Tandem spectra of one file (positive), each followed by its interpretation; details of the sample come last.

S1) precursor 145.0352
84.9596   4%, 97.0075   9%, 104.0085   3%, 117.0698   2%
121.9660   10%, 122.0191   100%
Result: Not annotated. Elutes at 3.3 min.

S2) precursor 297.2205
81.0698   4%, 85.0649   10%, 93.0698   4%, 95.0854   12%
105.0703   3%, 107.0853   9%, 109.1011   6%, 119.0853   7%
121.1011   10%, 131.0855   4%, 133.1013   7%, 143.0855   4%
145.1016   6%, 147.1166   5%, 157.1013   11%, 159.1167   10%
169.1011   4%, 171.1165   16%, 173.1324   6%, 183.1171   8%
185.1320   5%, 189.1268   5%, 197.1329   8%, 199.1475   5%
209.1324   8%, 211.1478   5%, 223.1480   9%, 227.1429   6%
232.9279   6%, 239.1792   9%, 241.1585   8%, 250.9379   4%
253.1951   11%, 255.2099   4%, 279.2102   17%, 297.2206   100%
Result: Ion formula C21H29O+; adduct and structure open. Elutes at 4.8 min.
Peak assignments: 81.0698: C6H9+; 85.0649: C5H9O+; 93.0698: C7H9+; 95.0854: C7H11+; 105.0703: C8H9+; 107.0853: C8H11+; 109.1011: C8H13+; 119.0853: C9H11+; 121.1011: C9H13+; 131.0855: C10H11+; 133.1013: C10H13+; 143.0855: C11H11+; 145.1016: C11H13+; 147.1166: C11H15+; 157.1013: C12H13+; 159.1167: C12H15+; 169.1011: C13H13+; 171.1165: C13H15+; 173.1324: C13H17+; 183.1171: C14H15+; 185.1320: C14H17+; 189.1268: C13H17O+; 197.1329: C15H17+; 199.1475: C15H19+ (C6H10O lost); 209.1324: C16H17+ (C5H12O lost); 211.1478: C16H19+ (C5H10O lost); 223.1480: C17H19+ (C4H10O lost); 227.1429: C16H19O+ (C5H10 lost); 239.1792: C18H23+ (C3H6O lost); 241.1585: C17H21O+ (C4H8 lost); 253.1951: C19H25+ (C2H4O lost); 255.2099: C19H27+ (C2H2O lost); 279.2102: C21H27+ (H2O lost); 297.2206: C21H29O+ (precursor)

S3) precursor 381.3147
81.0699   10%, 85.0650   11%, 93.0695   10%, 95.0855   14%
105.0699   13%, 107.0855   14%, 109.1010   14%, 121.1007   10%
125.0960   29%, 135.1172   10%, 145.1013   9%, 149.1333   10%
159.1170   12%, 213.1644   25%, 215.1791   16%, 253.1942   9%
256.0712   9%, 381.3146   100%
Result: Ion formula C27H41O+; adduct and structure open. Elutes at 4.8 min.
Peak assignments: 81.0699: C6H9+; 85.0650: C5H9O+; 93.0695: C7H9+; 95.0855: C7H11+; 105.0699: C8H9+; 107.0855: C8H11+; 109.1010: C8H13+; 121.1007: C9H13+; 125.0960: C8H13O+; 135.1172: C10H15+; 145.1013: C11H13+; 149.1333: C11H17+; 159.1170: C12H15+; 213.1644: C16H21+; 215.1791: C16H23+; 253.1942: C19H25+; 381.3146: C27H41O+ (precursor)

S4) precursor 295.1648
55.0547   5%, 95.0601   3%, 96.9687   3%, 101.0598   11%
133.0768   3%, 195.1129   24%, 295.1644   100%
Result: Ion formula C15H23N2O4+; adduct and structure open. Elutes at 2.1 min.
Peak assignments: 55.0547: C4H7+; 95.0601: C5H7N2+; 101.0598: C5H9O2+; 133.0768: C8H9N2+; 195.1129: C10H15N2O2+; 295.1644: C15H23N2O4+ (precursor)

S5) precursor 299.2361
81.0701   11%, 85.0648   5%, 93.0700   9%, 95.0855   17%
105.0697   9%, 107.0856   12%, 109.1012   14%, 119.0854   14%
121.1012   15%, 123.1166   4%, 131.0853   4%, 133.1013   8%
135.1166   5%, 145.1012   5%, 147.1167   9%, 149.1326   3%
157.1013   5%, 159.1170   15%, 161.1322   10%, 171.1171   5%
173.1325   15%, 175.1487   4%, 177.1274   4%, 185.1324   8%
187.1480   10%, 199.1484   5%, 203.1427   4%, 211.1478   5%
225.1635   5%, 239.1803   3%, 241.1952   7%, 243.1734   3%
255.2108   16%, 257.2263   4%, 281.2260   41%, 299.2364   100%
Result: Ion formula C21H31O+; adduct and structure open. Likely class: Steroids and steroid derivatives. Elutes at 4.9 min.
Peak assignments: 81.0701: C6H9+; 85.0648: C5H9O+; 93.0700: C7H9+; 95.0855: C7H11+; 105.0697: C8H9+; 107.0856: C8H11+; 109.1012: C8H13+; 119.0854: C9H11+; 121.1012: C9H13+; 123.1166: C9H15+; 131.0853: C10H11+; 133.1013: C10H13+; 135.1166: C10H15+; 145.1012: C11H13+; 147.1167: C11H15+; 149.1326: C11H17+; 157.1013: C12H13+; 159.1170: C12H15+; 161.1322: C12H17+; 171.1171: C13H15+; 173.1325: C13H17+; 175.1487: C13H19+; 177.1274: C12H17O+; 185.1324: C14H17+; 187.1480: C14H19+; 199.1484: C15H19+; 203.1427: C14H19O+ (C7H12 lost); 211.1478: C16H19+ (C5H12O lost); 225.1635: C17H21+ (C4H10O lost); 241.1952: C18H25+ (C3H6O lost); 243.1734: C17H23O+ (C4H8 lost); 255.2108: C19H27+ (C2H4O lost); 257.2263: C19H29+ (C2H2O lost); 281.2260: C21H29+ (H2O lost); 299.2364: C21H31O+ (precursor)

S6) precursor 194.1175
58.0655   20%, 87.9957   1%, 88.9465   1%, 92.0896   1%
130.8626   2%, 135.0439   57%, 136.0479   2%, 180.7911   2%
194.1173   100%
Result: Likely formula C11H15NO2 ([M+H]+, ion C11H16NO2+). Elutes at 1.4 min.
Peak assignments: 58.0655: C3H8N+; 135.0439: C8H7O2+ (C3H9N lost); 194.1173: C11H16NO2+ (precursor)
Possible structures for C11H15NO2 [M+H]+ (probability): 0.11 1,3-Benzodioxolylbutanamine, CCC(N)Cc1ccc2c(c1)OCO2; 0.04 3-[[ethyl(methyl)amino]methyl]benzoic acid, CCN(C)Cc1cccc(C(=O)O)c1; 0.85 something else

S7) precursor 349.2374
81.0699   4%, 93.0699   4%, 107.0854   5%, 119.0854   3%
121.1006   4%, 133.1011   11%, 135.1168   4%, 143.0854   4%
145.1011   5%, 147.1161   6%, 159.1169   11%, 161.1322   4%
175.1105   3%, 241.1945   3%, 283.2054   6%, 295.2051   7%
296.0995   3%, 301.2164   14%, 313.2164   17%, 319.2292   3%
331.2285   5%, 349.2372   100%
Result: Ion formula C21H33O4+; adduct and structure open. Elutes at 3.4 min.
Peak assignments: 81.0699: C6H9+; 93.0699: C7H9+; 107.0854: C8H11+; 119.0854: C9H11+; 121.1006: C9H13+; 133.1011: C10H13+; 135.1168: C10H15+; 143.0854: C11H11+; 145.1011: C11H13+; 147.1161: C11H15+; 159.1169: C12H15+; 161.1322: C12H17+; 241.1945: C18H25+; 283.2054: C20H27O+ (CH6O3 lost); 295.2051: C21H27O+ (3 H2O lost); 301.2164: C20H29O2+ (CH4O2 lost); 313.2164: C21H29O2+ (2 H2O lost); 349.2372: C21H33O4+ (precursor)

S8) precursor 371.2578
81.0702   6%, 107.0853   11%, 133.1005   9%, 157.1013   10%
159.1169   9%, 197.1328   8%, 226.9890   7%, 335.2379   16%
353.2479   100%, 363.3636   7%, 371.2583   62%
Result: Ion formula C24H35O3+; adduct and structure open. Elutes at 3.9 min.
Peak assignments: 81.0702: C6H9+; 107.0853: C8H11+; 133.1005: C10H13+; 157.1013: C12H13+; 159.1169: C12H15+; 197.1328: C15H17+; 353.2479: C24H33O2+ (H2O lost); 371.2583: C24H35O3+ (precursor)

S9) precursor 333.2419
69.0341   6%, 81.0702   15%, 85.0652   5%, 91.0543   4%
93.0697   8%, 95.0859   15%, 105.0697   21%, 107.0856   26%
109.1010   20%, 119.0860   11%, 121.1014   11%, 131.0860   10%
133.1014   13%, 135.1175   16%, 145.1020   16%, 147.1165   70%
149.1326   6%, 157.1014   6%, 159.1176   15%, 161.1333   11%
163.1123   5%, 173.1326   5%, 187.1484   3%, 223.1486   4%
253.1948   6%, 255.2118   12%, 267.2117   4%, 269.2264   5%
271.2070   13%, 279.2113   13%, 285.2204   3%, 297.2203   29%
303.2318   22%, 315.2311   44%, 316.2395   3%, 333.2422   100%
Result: Likely formula C21H32O3 ([M+H]+, ion C21H33O3+). Elutes at 4.5 min.
Peak assignments: 69.0341: C4H5O+; 81.0702: C6H9+; 85.0652: C5H9O+; 91.0543: C7H7+; 93.0697: C7H9+; 95.0859: C7H11+; 105.0697: C8H9+; 107.0856: C8H11+; 109.1010: C8H13+; 119.0860: C9H11+; 121.1014: C9H13+; 131.0860: C10H11+; 133.1014: C10H13+; 135.1175: C10H15+; 145.1020: C11H13+; 147.1165: C11H15+; 149.1326: C11H17+; 157.1014: C12H13+; 159.1176: C12H15+; 161.1333: C12H17+; 163.1123: C11H15O+; 173.1326: C13H17+; 187.1484: C14H19+; 253.1948: C19H25+ (C2H8O3 lost); 269.2264: C20H29+ (CH2O2 + H2O lost); 279.2113: C21H27+ (3 H2O lost); 285.2204: C20H29O+ (CH4O2 lost); 297.2203: C21H29O+ (2 H2O lost); 303.2318: C20H31O2+ (CH2O lost); 315.2311: C21H31O2+ (H2O lost); 333.2422: C21H33O3+ (precursor)
Possible structures for C21H32O3 [M+H]+ (probability): 0.30 Alfaxalone, CC(=O)C1CCC2C3CCC4CC(O)CCC4(C)C3C(=O)CC12C; 0.13 CC(=O)C1=CCC2C3CCC4CC(O)C(O)CC4(C)C3CCC12C; 0.12 21-Hydroxypregnenolone, CC12CCC(O)CC1=CCC1C2CCC2(C)C(C(=O)CO)CCC12; 0.08 CC(=O)C1CCC2C3CC(O)=C4CC(O)CCC4(C)C3CCC12C; 0.37 something else

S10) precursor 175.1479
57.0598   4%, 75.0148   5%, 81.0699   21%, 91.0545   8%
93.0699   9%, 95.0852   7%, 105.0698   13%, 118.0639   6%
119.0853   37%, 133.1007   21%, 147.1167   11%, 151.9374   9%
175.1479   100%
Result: Ion formula C13H19+; adduct and structure open. Elutes at 4.6 min.
Peak assignments: 81.0699: C6H9+ (C7H10 lost); 91.0545: C7H7+ (C6H12 lost); 93.0699: C7H9+ (C6H10 lost); 95.0852: C7H11+ (C6H8 lost); 105.0698: C8H9+ (C5H10 lost); 119.0853: C9H11+ (C4H8 lost); 133.1007: C10H13+ (C3H6 lost); 147.1167: C11H15+ (C2H4 lost); 175.1479: C13H19+ (precursor)

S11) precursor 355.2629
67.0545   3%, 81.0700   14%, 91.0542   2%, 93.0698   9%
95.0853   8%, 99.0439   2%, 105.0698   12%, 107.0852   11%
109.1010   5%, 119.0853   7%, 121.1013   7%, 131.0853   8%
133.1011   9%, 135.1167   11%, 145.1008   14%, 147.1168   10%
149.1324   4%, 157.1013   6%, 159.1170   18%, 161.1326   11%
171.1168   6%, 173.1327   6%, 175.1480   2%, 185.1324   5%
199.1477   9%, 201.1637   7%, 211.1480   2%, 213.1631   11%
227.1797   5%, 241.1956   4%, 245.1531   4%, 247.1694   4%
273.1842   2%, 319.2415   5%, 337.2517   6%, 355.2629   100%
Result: Ion formula C24H35O2+; adduct and structure open. Elutes at 4.4 min.
Peak assignments: 67.0545: C5H7+; 81.0700: C6H9+; 91.0542: C7H7+; 93.0698: C7H9+; 95.0853: C7H11+; 99.0439: C5H7O2+; 105.0698: C8H9+; 107.0852: C8H11+; 109.1010: C8H13+; 119.0853: C9H11+; 121.1013: C9H13+; 131.0853: C10H11+; 133.1011: C10H13+; 135.1167: C10H15+; 145.1008: C11H13+; 147.1168: C11H15+; 149.1324: C11H17+; 157.1013: C12H13+; 159.1170: C12H15+; 161.1326: C12H17+; 171.1168: C13H15+; 173.1327: C13H17+; 175.1480: C13H19+; 185.1324: C14H17+; 199.1477: C15H19+; 201.1637: C15H21+; 211.1480: C16H19+; 213.1631: C16H21+; 227.1797: C17H23+; 241.1956: C18H25+; 245.1531: C16H21O2+; 247.1694: C16H23O2+; 273.1842: C18H25O2+ (C6H10 lost); 319.2415: C24H31+ (2 H2O lost); 337.2517: C24H33O+ (H2O lost); 355.2629: C24H35O2+ (precursor)

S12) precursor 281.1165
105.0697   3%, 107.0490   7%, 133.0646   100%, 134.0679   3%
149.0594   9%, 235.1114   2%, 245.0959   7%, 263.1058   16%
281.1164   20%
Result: Ion formula C18H17O3+; adduct and structure open. Elutes at 4.2 min.
Peak assignments: 107.0490: C7H7O+; 133.0646: C9H9O+; 149.0594: C9H9O2+; 245.0959: C18H13O+ (2 H2O lost); 263.1058: C18H15O2+ (H2O lost); 281.1164: C18H17O3+ (precursor)
Possible structures for C18H18O4 [M+H-H2O]+ (probability): 0.30 Enterolactone, O=C1OCC(Cc2cccc(O)c2)C1Cc1cccc(O)c1; 0.70 something else

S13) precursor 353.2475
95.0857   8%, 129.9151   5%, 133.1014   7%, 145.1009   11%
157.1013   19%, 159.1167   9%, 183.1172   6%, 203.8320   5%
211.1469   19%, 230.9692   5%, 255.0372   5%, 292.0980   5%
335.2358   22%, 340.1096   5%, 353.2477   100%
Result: Ion formula C24H33O2+; adduct and structure open. Elutes at 4.2 min.
Peak assignments: 95.0857: C7H11+; 133.1014: C10H13+; 145.1009: C11H13+; 157.1013: C12H13+; 159.1167: C12H15+; 183.1172: C14H15+; 335.2358: C24H31O+ (H2O lost); 353.2477: C24H33O2+ (precursor)

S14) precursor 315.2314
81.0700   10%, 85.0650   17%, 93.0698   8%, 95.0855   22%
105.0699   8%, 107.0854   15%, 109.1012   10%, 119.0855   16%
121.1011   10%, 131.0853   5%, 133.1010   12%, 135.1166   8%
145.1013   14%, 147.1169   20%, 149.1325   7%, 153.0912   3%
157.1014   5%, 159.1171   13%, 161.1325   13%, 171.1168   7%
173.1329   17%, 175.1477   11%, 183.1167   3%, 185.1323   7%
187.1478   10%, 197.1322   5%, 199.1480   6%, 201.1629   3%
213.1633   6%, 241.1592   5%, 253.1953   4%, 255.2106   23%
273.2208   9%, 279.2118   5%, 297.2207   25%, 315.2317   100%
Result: Ion formula C21H31O2+; adduct and structure open. Elutes at 5.0 min.
Peak assignments: 81.0700: C6H9+; 85.0650: C5H9O+; 93.0698: C7H9+; 95.0855: C7H11+; 105.0699: C8H9+; 107.0854: C8H11+; 109.1012: C8H13+; 119.0855: C9H11+; 121.1011: C9H13+; 131.0853: C10H11+; 133.1010: C10H13+; 135.1166: C10H15+; 145.1013: C11H13+; 147.1169: C11H15+; 149.1325: C11H17+; 153.0912: C9H13O2+; 157.1014: C12H13+; 159.1171: C12H15+; 161.1325: C12H17+; 171.1168: C13H15+; 173.1329: C13H17+; 175.1477: C13H19+; 183.1167: C14H15+; 185.1323: C14H17+; 187.1478: C14H19+; 197.1322: C15H17+; 199.1480: C15H19+; 201.1629: C15H21+; 213.1633: C16H21+; 241.1592: C17H21O+ (C4H10O lost); 253.1953: C19H25+ (C2H6O2 lost); 255.2106: C19H27+ (C2H4O2 lost); 273.2208: C19H29O+ (C2H2O lost); 297.2207: C21H29O+ (H2O lost); 315.2317: C21H31O2+ (precursor)

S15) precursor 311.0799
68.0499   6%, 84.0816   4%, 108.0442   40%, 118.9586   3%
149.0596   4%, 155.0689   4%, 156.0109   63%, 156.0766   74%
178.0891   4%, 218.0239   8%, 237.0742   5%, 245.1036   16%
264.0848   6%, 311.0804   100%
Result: Putatively Sulfadimethoxine (C12H14N4O4S, [M+H]+): COc1cc(NS(=O)(=O)c2ccc(N)cc2)nc(OC)n1 Regioisomers cannot be ruled out by MS2. Elutes at 3.8 min.
Peak assignments: 108.0442: C6H6NO+; 156.0109: C6H6NO2S+ (piece *S(=O)(=O)c1ccc(N)cc1); 156.0766: C6H10N3O2+ (piece *Nc1cc(OC)nc(OC)n1); 245.1036: C12H13N4O2+ (H2O2S lost); 311.0804: C12H15N4O4S+ (precursor)

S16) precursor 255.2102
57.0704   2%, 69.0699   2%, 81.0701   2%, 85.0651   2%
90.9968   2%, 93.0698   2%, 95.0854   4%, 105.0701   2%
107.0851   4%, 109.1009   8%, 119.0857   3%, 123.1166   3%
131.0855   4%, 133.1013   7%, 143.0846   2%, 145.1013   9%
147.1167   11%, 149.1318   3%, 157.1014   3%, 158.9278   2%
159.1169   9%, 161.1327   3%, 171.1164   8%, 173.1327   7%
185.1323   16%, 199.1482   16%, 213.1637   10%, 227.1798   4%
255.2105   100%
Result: Ion formula C19H27+; adduct and structure open. Elutes at 5.1 min.
Peak assignments: 57.0704: C4H9+; 69.0699: C5H9+; 81.0701: C6H9+; 93.0698: C7H9+; 95.0854: C7H11+; 105.0701: C8H9+; 107.0851: C8H11+; 109.1009: C8H13+; 119.0857: C9H11+; 123.1166: C9H15+; 131.0855: C10H11+; 133.1013: C10H13+; 143.0846: C11H11+; 145.1013: C11H13+; 147.1167: C11H15+; 149.1318: C11H17+; 157.1014: C12H13+ (C7H14 lost); 159.1169: C12H15+ (C7H12 lost); 161.1327: C12H17+ (C7H10 lost); 171.1164: C13H15+ (C6H12 lost); 173.1327: C13H17+ (C6H10 lost); 185.1323: C14H17+ (C5H10 lost); 199.1482: C15H19+ (C4H8 lost); 213.1637: C16H21+ (C3H6 lost); 227.1798: C17H23+ (C2H4 lost); 255.2105: C19H27+ (precursor)

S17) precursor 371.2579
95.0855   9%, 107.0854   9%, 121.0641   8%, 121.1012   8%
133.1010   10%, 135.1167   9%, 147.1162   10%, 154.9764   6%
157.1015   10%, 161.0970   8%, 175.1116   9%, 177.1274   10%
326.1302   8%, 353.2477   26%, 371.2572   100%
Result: Ion formula C24H35O3+; adduct and structure open. Elutes at 4.9 min.
Peak assignments: 95.0855: C7H11+; 107.0854: C8H11+; 121.0641: C8H9O+; 121.1012: C9H13+; 133.1010: C10H13+; 135.1167: C10H15+; 147.1162: C11H15+; 157.1015: C12H13+; 175.1116: C12H15O+; 177.1274: C12H17O+; 353.2477: C24H33O2+ (H2O lost); 371.2572: C24H35O3+ (precursor)

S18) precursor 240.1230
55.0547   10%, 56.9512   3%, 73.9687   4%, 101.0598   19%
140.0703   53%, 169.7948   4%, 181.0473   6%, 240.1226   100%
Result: Ion formula C12H18NO4+; adduct and structure open. Elutes at 1.0 min.
Peak assignments: 55.0547: C4H7+; 101.0598: C5H9O2+; 140.0703: C7H10NO2+; 240.1226: C12H18NO4+ (precursor)
Possible structures for C12H17NO4 [M+H]+ (probability): 0.17 CCc1c(O)c(=O)ccn1CCCCC(=O)O (in silico); 0.83 something else

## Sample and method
Organism: Rattus norvegicus
Instrument: Q Exactive
Sample metadata: extract: 50% MeOH; setting: site MI; material: cecum; method: C18 reverse phase, positive mode, Q Exactive
Study: CMI - SEED - Cecum Metabolomics
Keywords: rat, cecum, SEED, CMI
